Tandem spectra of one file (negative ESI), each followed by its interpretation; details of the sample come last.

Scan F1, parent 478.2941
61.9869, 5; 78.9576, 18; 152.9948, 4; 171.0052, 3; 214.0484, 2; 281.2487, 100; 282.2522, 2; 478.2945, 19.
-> LPE 18:1, C23H46NO7P, [M-H]-; lysophosphatidylethanolamine by its class-specific fragments. CE 27.5.
Fragment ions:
478.2945 C23H45NO7P- (precursor)
281.2487 C18H33O2- (C5H12NO5P lost)

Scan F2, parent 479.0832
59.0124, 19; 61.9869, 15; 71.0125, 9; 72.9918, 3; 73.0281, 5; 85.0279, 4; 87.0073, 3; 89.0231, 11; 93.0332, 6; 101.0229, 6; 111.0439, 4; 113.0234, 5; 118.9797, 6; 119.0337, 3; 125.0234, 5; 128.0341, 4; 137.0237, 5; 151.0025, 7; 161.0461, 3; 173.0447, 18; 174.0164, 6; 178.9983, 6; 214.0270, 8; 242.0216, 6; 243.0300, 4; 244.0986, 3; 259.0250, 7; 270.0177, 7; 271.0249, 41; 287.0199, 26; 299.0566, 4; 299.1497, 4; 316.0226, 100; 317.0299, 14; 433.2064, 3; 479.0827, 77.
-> Composition C21H19O13-; not identified further. CE 27.5.
Fragment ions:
479.0827 C21H19O13- (precursor)
317.0299 C15H9O8- (C6H10O5 lost)
316.0226 C15H8O8-•
299.0566 C16H11O6- (C5H8O7 lost)
259.0250 C13H7O6-
137.0237 C7H5O3-

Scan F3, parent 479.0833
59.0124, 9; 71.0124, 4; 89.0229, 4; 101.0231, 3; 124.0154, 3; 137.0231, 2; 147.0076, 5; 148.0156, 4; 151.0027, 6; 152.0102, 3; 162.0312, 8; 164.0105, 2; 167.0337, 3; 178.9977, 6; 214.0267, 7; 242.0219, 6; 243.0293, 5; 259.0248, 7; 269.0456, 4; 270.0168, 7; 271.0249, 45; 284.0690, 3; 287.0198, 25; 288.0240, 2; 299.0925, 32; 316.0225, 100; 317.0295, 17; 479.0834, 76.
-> C21H20O13, [M-H]-: Myricetin-3-O-galactoside or an isomer (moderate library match). O=c1c(OC2OC(CO)C(O)C(O)C2O)c(-c2cc(O)c(O)c(O)c2)oc2cc(O)cc(O)c12. CE 27.5.
Fragment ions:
479.0834 C21H19O13- (precursor)
316.0225 C15H8O8-•
259.0248 C13H7O6-
243.0293 C13H7O5-

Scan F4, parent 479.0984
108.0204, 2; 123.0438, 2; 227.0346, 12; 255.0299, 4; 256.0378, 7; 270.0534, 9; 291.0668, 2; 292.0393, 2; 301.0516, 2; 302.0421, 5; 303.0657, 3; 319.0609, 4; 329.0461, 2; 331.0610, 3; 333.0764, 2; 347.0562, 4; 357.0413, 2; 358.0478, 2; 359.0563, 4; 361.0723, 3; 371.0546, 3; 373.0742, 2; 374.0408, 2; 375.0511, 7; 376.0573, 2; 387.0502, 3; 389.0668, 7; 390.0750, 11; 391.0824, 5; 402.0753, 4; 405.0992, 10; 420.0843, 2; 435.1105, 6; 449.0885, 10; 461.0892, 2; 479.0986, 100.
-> Ion C25H19O10-, likely [M-H]- of C25H20O10; structure open. CE 27.5.
Fragment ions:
479.0986 C25H19O10- (precursor)
461.0892 C25H17O9- (H2O lost)
449.0885 C24H17O9- (CH2O lost)
435.1105 C24H19O8- (CO2 lost)
420.0843 C23H16O8-•
405.0992 C23H17O7- (C2H2O3 lost)
402.0753 C23H14O7-•
391.0824 C22H15O7- (C3H4O3 lost)
390.0750 C22H14O7-•
389.0668 C22H13O7- (C3H6O3 lost)
375.0511 C21H11O7- (C4H8O3 lost)
361.0723 C21H13O6- (C4H6O4 lost)
359.0563 C21H11O6- (C4H8O4 lost)
347.0562 C20H11O6- (C5H8O4 lost)
333.0764 C20H13O5- (C5H6O5 lost)
331.0610 C20H11O5- (C5H8O5 lost)
319.0609 C19H11O5- (C6H8O5 lost)
303.0657 C19H11O4- (C6H8O6 lost)
291.0668 C18H11O4- (C7H8O6 lost)
270.0534 C15H10O5-•
256.0378 C14H8O5-•
227.0346 C13H7O4-

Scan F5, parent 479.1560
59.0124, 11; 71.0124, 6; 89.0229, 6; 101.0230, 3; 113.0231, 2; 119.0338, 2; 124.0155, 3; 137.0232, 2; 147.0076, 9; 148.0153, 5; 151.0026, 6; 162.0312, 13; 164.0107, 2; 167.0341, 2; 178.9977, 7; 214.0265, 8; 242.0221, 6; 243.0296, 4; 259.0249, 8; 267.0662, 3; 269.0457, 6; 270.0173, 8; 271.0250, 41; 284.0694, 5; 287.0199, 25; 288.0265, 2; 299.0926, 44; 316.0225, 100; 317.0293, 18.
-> Composition C23H27O11-; not identified further. CE 27.5.
Fragment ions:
316.0225 C15H8O8-•
299.0926 C17H15O5- (C6H12O6 lost)
269.0457 C15H9O5-
259.0249 C13H7O6-
243.0296 C13H7O5-

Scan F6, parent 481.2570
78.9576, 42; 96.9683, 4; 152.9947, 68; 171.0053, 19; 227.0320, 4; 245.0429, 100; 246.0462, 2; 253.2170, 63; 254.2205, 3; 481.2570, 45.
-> Fragments are those of a lysophosphatidylglycerol. Mass fits LPG 16:1, C22H43O9P, as [M-H]-. CE 27.5.
Fragment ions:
481.2570 C22H42O9P- (precursor)
253.2170 C16H29O2-
245.0429 C6H14O8P-

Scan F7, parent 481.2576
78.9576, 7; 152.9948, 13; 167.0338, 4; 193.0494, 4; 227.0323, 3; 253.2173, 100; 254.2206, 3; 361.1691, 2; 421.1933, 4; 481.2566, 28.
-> [M-H]- of LPG 16:1, C22H43O9P (rule-based lipid annotation). CE 27.5.
Fragment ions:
481.2566 C22H42O9P- (precursor)
253.2173 C16H29O2-

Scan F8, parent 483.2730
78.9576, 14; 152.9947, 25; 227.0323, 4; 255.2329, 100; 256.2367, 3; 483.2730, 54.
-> LPG 16:0, C22H45O9P, [M-H]-; lysophosphatidylglycerol by its class-specific fragments. CE 27.5.
Fragment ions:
483.2730 C22H44O9P- (precursor)
255.2329 C16H31O2-
227.0323 C6H12O7P-

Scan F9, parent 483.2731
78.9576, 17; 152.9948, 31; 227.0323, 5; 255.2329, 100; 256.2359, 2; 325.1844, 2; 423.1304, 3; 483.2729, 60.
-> Lipid: LPG 16:0 (C22H45O9P, [M-H]-). CE 27.5.
Fragment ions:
483.2729 C22H44O9P- (precursor)
255.2329 C16H31O2-
227.0323 C6H12O7P-

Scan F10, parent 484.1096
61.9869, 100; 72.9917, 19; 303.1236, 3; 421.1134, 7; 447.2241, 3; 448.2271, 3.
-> No confident match or formula. CE 27.5.

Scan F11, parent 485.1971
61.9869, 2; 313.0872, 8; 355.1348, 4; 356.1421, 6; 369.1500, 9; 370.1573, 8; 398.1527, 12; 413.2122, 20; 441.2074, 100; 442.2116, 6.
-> Ion formula probably C30H29O6-. CE 27.5.
Fragment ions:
441.2074 C29H29O4- (CO2 lost)
413.2122 C28H29O3- (C2O3 lost)
398.1527 C26H22O4-•
369.1500 C25H21O3- (C5H8O3 lost)
313.0872 C21H13O3- (C9H16O3 lost)

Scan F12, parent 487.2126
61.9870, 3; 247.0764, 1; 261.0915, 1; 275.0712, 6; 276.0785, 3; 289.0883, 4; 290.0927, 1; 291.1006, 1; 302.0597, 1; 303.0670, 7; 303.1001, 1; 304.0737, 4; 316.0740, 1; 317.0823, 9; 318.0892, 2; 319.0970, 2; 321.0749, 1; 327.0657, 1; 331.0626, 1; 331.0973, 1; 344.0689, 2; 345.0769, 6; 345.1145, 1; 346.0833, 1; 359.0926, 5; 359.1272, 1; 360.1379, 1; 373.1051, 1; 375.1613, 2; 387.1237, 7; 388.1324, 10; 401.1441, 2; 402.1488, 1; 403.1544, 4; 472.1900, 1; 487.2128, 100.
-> Ion formula probably C30H31O6-. CE 27.5.
Fragment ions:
487.2128 C30H31O6- (precursor)
472.1900 C29H28O6-•
403.1544 C25H23O5- (C5H8O lost)
402.1488 C25H22O5-•
388.1324 C24H20O5-•
387.1237 C24H19O5- (C6H12O lost)
375.1613 C24H23O4- (C6H8O2 lost)
360.1379 C23H20O4-•
359.0926 C22H15O5- (C8H16O lost)
345.1145 C22H17O4- (C8H14O2 lost)
345.0769 C21H13O5- (C9H18O lost)
344.0689 C21H12O5-•
331.0973 C21H15O4- (C9H16O2 lost)
331.0626 C20H11O5- (C10H20O lost)
327.0657 C21H11O4- (C9H20O2 lost)
319.0970 C20H15O4- (C10H16O2 lost)
318.0892 C20H14O4-•
317.0823 C20H13O4- (C10H18O2 lost)
316.0740 C20H12O4-•
304.0737 C19H12O4-•
303.0670 C19H11O4- (C11H20O2 lost)
302.0597 C19H10O4-•
289.0883 C19H13O3- (C11H18O3 lost)
275.0712 C18H11O3-
261.0915 C18H13O2-
247.0764 C17H11O2-

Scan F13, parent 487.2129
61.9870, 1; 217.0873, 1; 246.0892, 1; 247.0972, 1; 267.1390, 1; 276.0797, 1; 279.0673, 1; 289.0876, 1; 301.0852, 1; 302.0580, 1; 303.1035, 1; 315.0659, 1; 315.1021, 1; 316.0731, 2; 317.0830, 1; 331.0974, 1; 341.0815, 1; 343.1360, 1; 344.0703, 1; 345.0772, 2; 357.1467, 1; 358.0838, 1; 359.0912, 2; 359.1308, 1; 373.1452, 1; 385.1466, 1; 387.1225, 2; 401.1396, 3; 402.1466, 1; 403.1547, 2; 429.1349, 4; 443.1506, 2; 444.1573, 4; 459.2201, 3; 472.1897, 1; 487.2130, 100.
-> Composition C30H31O6-; not identified further. CE 27.5.
Fragment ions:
487.2130 C30H31O6- (precursor)
472.1897 C29H28O6-•
444.1573 C27H24O6-•
443.1506 C27H23O6- (C3H8 lost)
429.1349 C26H21O6- (C4H10 lost)
403.1547 C25H23O5- (C5H8O lost)
402.1466 C25H22O5-•
401.1396 C25H21O5- (C5H10O lost)
373.1452 C24H21O4- (C6H10O2 lost)
345.0772 C21H13O5- (C9H18O lost)
344.0703 C21H12O5-•
341.0815 C22H13O4- (C8H18O2 lost)
331.0974 C21H15O4- (C9H16O2 lost)
317.0830 C20H13O4- (C10H18O2 lost)
315.1021 C21H15O3- (C9H16O3 lost)
315.0659 C20H11O4- (C10H20O2 lost)
303.1035 C20H15O3- (C10H16O3 lost)
302.0580 C19H10O4-•
289.0876 C19H13O3- (C11H18O3 lost)
279.0673 C17H11O4-
276.0797 C18H12O3-•
267.1390 C18H19O2-
247.0972 C14H15O4-
246.0892 C14H14O4-•
217.0873 C13H13O3-

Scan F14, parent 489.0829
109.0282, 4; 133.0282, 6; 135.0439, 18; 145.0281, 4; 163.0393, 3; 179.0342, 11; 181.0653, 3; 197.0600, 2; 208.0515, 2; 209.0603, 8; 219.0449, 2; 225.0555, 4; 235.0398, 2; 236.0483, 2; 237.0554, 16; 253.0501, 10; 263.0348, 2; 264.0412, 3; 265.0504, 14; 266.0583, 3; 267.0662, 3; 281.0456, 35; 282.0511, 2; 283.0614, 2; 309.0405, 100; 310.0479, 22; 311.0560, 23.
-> Ion C26H17O10-, likely [M-H]- of C26H18O10; structure open. CE 27.5.
Fragment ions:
311.0560 C17H11O6- (C9H6O4 lost)
310.0479 C17H10O6-•
309.0405 C17H9O6- (C9H8O4 lost)
281.0456 C16H9O5-
265.0504 C16H9O4-
253.0501 C15H9O4-
237.0554 C15H9O3-
225.0555 C14H9O3-
209.0603 C14H9O2-

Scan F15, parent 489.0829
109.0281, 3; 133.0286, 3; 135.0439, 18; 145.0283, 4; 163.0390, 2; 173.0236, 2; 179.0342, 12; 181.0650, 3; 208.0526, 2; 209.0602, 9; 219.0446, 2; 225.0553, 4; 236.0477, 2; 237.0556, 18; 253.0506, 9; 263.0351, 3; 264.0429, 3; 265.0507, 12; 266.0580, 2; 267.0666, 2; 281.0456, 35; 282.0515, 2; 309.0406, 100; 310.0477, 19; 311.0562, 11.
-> Ion C26H17O10-, likely [M-H]- of C26H18O10; structure open. CE 27.5.
Fragment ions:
311.0562 C17H11O6- (C9H6O4 lost)
310.0477 C17H10O6-•
309.0406 C17H9O6- (C9H8O4 lost)
281.0456 C16H9O5-
265.0507 C16H9O4-
253.0506 C15H9O4-
237.0556 C15H9O3-
209.0602 C14H9O2-

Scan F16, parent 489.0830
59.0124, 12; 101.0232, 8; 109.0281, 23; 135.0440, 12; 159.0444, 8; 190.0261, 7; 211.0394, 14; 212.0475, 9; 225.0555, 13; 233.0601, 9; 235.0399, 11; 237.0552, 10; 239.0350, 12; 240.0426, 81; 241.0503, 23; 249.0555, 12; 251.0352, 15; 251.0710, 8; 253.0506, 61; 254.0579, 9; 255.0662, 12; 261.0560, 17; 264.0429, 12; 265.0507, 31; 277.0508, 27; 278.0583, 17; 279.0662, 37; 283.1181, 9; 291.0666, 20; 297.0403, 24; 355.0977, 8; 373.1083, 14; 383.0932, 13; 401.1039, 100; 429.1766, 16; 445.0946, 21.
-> Level 2: C26H18O10 | [M-H]- | C(=O)(O)C=CC1=CC(=O)C(=O)CC12C1=C(Cc3cc(O)c(O)cc32)C(=O)OC1c1ccc(O)c(O)c1. CE 27.5.
Fragment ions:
445.0946 C25H17O8- (CO2 lost)
401.1039 C24H17O6- (C2O4 lost)
383.0932 C24H15O5- (C2H2O5 lost)
373.1083 C23H17O5- (C3O5 lost)
355.0977 C23H15O4- (C3H2O6 lost)
297.0403 C16H9O6- (C10H8O4 lost)
291.0666 C18H11O4- (C8H6O6 lost)
279.0662 C17H11O4-
278.0583 C17H10O4-•
277.0508 C17H9O4-
265.0507 C16H9O4-
261.0560 C17H9O3-
255.0662 C15H11O4-
253.0506 C15H9O4-
251.0710 C16H11O3-
249.0555 C16H9O3-
241.0503 C14H9O4-
240.0426 C14H8O4-•
233.0601 C16H9O2-
225.0555 C14H9O3-
211.0394 C13H7O3-
159.0444 C10H7O2-

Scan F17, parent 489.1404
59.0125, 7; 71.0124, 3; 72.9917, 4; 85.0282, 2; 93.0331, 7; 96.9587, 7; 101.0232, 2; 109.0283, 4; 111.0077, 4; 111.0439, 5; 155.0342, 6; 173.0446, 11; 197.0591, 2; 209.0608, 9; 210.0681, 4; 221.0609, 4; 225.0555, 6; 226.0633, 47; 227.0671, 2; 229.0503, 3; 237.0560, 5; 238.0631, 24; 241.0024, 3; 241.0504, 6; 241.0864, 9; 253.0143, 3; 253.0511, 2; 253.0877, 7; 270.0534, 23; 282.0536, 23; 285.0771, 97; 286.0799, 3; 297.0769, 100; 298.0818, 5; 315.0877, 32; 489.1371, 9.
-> Ion C24H25O11-, likely [M-H]- of C24H26O11; structure open. CE 27.5.
Fragment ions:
489.1371 C24H25O11- (precursor)
315.0877 C17H15O6- (C7H10O5 lost)
297.0769 C17H13O5- (C7H12O6 lost)
285.0771 C16H13O5-
282.0536 C16H10O5-•
270.0534 C15H10O5-•
253.0877 C16H13O3-
241.0864 C15H13O3-
241.0504 C14H9O4-
238.0631 C15H10O3-•
237.0560 C15H9O3-
226.0633 C14H10O3-•
225.0555 C14H9O3-
209.0608 C14H9O2-
155.0342 C7H7O4-

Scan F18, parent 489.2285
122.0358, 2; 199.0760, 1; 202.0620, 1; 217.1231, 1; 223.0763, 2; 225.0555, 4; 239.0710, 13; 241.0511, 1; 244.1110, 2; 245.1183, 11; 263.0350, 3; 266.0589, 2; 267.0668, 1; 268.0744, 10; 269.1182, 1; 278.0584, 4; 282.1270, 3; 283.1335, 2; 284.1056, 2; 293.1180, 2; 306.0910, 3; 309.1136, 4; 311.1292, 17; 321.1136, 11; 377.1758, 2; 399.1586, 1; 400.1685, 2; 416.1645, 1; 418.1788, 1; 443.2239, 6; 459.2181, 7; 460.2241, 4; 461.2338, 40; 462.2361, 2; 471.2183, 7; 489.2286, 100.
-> Composition C30H33O6-; not identified further. CE 27.5.
Fragment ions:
489.2286 C30H33O6- (precursor)
471.2183 C30H31O5- (H2O lost)
461.2338 C29H33O5- (CO lost)
459.2181 C29H31O5- (CH2O lost)
443.2239 C29H31O4- (CH2O2 lost)
377.1758 C24H25O4- (C6H8O2 lost)
321.1136 C20H17O4- (C10H16O2 lost)
311.1292 C19H19O4- (C11H14O2 lost)
309.1136 C19H17O4- (C11H16O2 lost)
293.1180 C19H17O3- (C11H16O3 lost)
283.1335 C18H19O3-
268.0744 C16H12O4-•
245.1183 C15H17O3-
239.0710 C15H11O3-
225.0555 C14H9O3-
223.0763 C15H11O2-

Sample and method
Source given for the study: Ginkgo biloba
MS platform: Q Exactive
Study: Reference metabolome of Ginkgo biloba, several tissues, redundant spectra removed
